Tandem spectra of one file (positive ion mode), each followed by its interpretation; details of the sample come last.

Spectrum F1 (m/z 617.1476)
- 617.1465 (43) C27H30NaO15+ (precursor)
- 471.0892 (100) C21H20NaO11+
- 309.0368 (11) C15H10NaO6+
- 185.0418 (6) C6H10NaO5+
ID: [M+Na]+ of C27H30O15: Kaempferol-3-O-glucoside-7-O-rhamnoside, CC1OC(Oc2cc(O)c3c(=O)c(OC4OC(CO)C(O)C(O)C4O)c(-c4ccc(O)cc4)oc3c2)C(O)C(O)C1O, or an isomer much like it. Likely class: Flavonoids. Confidence 0.95. Retention time: 4.1 min.
Chance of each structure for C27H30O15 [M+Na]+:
Kaempferol-3-O-glucoside-7-O-rhamnoside, CC1OC(Oc2cc(O)c3c(=O)c(OC4OC(CO)C(O)C(O)C4O)c(-c4ccc(O)cc4)oc3c2)C(O)C(O)C1O: 31%
kaempferol 3-O-rhamnoside-7-O-glucoside, CC1OC(Oc2c(-c3ccc(O)cc3)oc3cc(OC4OC(CO)C(O)C(O)C4O)cc(O)c3c2=O)C(O)C(O)C1O: 11%
CC1OC(Oc2cc(O)cc3oc(-c4ccc(O)cc4)c(OC4OC(CO)C(O)C(O)C4O)c(=O)c23)C(O)C(O)C1O: 3%
not listed: 55%

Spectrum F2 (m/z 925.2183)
- 467.0976 (21) C24H19O10+
- 449.0854 (20) C24H17O9+
- 437.0864 (30) C23H17O9+
- 425.0862 (20) C22H17O9+
- 409.0915 (14) C22H17O8+
- 407.0760 (98) C22H15O8+
- 397.0918 (21) C21H17O8+
- 349.0920 (45) C17H17O8+
- 289.0702 (62) C15H13O6+
- 287.0547 (30) C15H11O6+
- 275.0547 (73) C14H11O6+
- 271.0598 (63) C15H11O5+
- 247.0597 (98) C13H11O5+
- 245.0440 (100) C13H9O5+
- 209.0444 (13) C10H9O5+
- 179.0336 (13) C9H7O4+
- 163.0387 (81) C9H7O3+
- 151.0387 (18) C8H7O3+
- 139.0389 (35) C7H7O3+
- 135.0440 (29) C8H7O2+
- 127.0390 (95) C6H7O3+
- 123.0441 (91) C7H7O2+
ID: Ion C47H41O20+, likely [M+H]+ of C47H40O20; structure open. Likely class: Flavonoids. Confidence 0.92. Retention time: 4.1 min.
Chance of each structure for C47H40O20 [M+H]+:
O=C(O)CC1c2c(O)cc(O)c(C3c4c(O)cc(O)c(C5c6c(O)cc(O)cc6OC(c6ccc(O)c(O)c6)C5O)c4OC(c4ccc(O)c(O)c4)C3O)c2OC(c2ccc(O)c(O)c2)C1O (in silico): 10%
not listed: 90%

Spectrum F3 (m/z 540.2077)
- 343.1179 (21) C19H19O6+
- 331.1535 (10) C19H23O5+
- 331.1171 (47) C18H19O6+
- 327.1222 (15) C19H19O5+
- 313.1397 (4)
- 313.1068 (100) C18H17O5+
- 295.0957 (3)
- 287.1262 (6)
- 283.0960 (3)
- 271.0965 (16) C16H15O4+
- 265.7390 (2)
- 221.0803 (40) C12H13O4+
- 219.1007 (16) C13H15O3+
- 203.0700 (7) C12H11O3+
- 191.0696 (3)
- 189.0554 (2)
- 177.0533 (3)
- 163.0753 (19) C10H11O2+
- 161.0593 (16) C10H9O2+
- 151.0752 (5) C9H11O2+
- 137.0596 (18) C8H9O2+
- 85.0288 (3)
ID: Ion C25H34NO12+, likely [M+NH4]+ of C25H30O12; structure open. Confidence 0.94. Retention time: 4.2 min.

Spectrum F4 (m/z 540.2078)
- 343.1178 (20) C19H19O6+
- 331.1541 (41) C19H23O5+
- 331.1169 (55) C18H19O6+
- 327.1226 (17) C19H19O5+
- 313.1427 (21) C19H21O4+
- 313.1076 (100) C18H17O5+
- 287.1278 (15) C17H19O4+
- 271.0961 (16) C16H15O4+
- 221.0803 (32) C12H13O4+
- 219.1017 (43) C13H15O3+
- 203.0694 (11) C12H11O3+
- 192.9565 (6)
- 189.0898 (11)
- 168.8559 (5)
- 163.0750 (20) C10H11O2+
- 161.0592 (15) C10H9O2+
- 153.0553 (6) C8H9O3+
- 151.0752 (16) C9H11O2+
- 137.0598 (16) C8H9O2+
- 98.0285 (5)
ID: Ion C25H34NO12+, likely [M+NH4]+ of C25H30O12; structure open. Confidence 0.91. Retention time: 4.2 min.

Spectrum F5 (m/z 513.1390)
- 435.1083 (5) C24H19O8+
- 431.1133 (5) C25H19O7+
- 383.0754 (3)
- 349.0915 (23) C17H17O8+
- 337.0702 (7) C19H13O6+
- 331.0811 (14) C17H15O7+
- 313.0705 (6) C17H13O6+
- 285.0751 (14) C16H13O5+
- 261.0397 (3)
- 231.0290 (2)
- 221.0441 (12) C11H9O5+
- 209.0442 (20) C10H9O5+
- 197.0445 (3)
- 191.0340 (3)
- 179.0334 (5) C9H7O4+
- 165.0545 (58) C9H9O3+
- 147.0439 (3)
- 123.0441 (100) C7H7O2+
ID: Ion formula C26H25O11+; adduct and structure open. Confidence 0.97. Retention time: 4.2 min.

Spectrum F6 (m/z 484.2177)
- 431.1696 (8) C23H27O8+
- 401.1587 (28) C22H25O7+
- 356.1258 (9)
- 345.1332 (10)
- 339.1218 (6) C20H19O5+
- 327.1219 (45)
- 315.1223 (38)
- 297.1111 (14)
- 285.1115 (27)
- 236.1045 (19) C13H16O4+•
- 233.0803 (27) C13H13O4+
- 221.0806 (58) C12H13O4+
- 205.0857 (6) C12H13O3+
- 203.0700 (100) C12H11O3+
- 199.0965 (5) C10H15O4+
- 195.0653 (8) C10H11O4+
- 179.0701 (6) C10H11O3+
- 163.0751 (5) C10H11O2+
- 162.0675 (10)
- 161.0591 (14) C10H9O2+
- 149.0592 (7) C9H9O2+
- 137.0594 (17) C8H9O2+
ID: Ion C23H34NO10+, likely [M+NH4]+ of C23H30O10; structure open. Confidence 1.00. Retention time: 4.2 min.
Chance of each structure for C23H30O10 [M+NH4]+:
COc1cc(C2Oc3c(OC)cc(C(O)C(O)CO)cc3C2CO)ccc1OC(CO)CO (in silico): 13%
not listed: 87%

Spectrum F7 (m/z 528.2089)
- 391.1335 (5)
- 365.1520 (10)
- 343.1169 (12)
- 331.1535 (6) C19H23O5+
- 331.1168 (14) C18H19O6+
- 325.1055 (9)
- 313.1418 (5)
- 313.1071 (40)
- 307.0948 (4)
- 271.0952 (5)
- 231.0634 (4)
- 219.0651 (7) C12H11O4+
- 207.0999 (4)
- 207.0650 (26) C11H11O4+
- 189.0544 (21) C11H9O3+
- 163.0751 (100) C10H11O2+
- 162.0671 (5)
- 161.0600 (4)
- 137.0600 (14) C8H9O2+
- 131.0490 (29) C9H7O+
- 115.0393 (8) C5H7O3+
- 73.0290 (24) C3H5O2+
ID: Ion C24H34NO12+, likely [M+NH4]+ of C24H30O12; structure open. Confidence 0.95. Retention time: 4.3 min.

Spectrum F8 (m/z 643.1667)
- 449.0854 (9) C24H17O9+
- 405.0948 (13)
- 334.9106 (5)
- 334.8745 (9)
- 334.8406 (9)
- 329.0648 (8) C17H13O7+
- 311.0549 (33) C17H11O6+
- 299.0548 (74) C16H11O6+
- 295.0595 (10) C17H11O5+
- 289.0705 (18) C15H13O6+
- 283.0598 (10) C16H11O5+
- 271.0588 (12)
- 261.0755 (6) C14H13O5+
- 236.1113 (4)
- 167.0349 (5)
- 163.0388 (100) C9H7O3+
- 135.0439 (13) C8H7O2+
- 127.0389 (42) C6H7O3+
- 123.0442 (82) C7H7O2+
- 113.9422 (4)
- 82.9132 (6)
- 70.0187 (3)
ID: Ion C31H31O15+, likely [M+H]+ of C31H30O15; structure open. Confidence 0.95. Retention time: 4.3 min.

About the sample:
Organism or sample type: Dryopteris
Acquired on: Orbitrap Fusion
Study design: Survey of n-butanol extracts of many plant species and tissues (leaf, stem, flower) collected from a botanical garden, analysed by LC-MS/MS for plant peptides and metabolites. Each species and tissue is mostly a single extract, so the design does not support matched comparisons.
Material: leaf
Setting: botanical garden, adult live plants
Dataset: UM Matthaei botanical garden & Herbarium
Keywords: Plant peptides
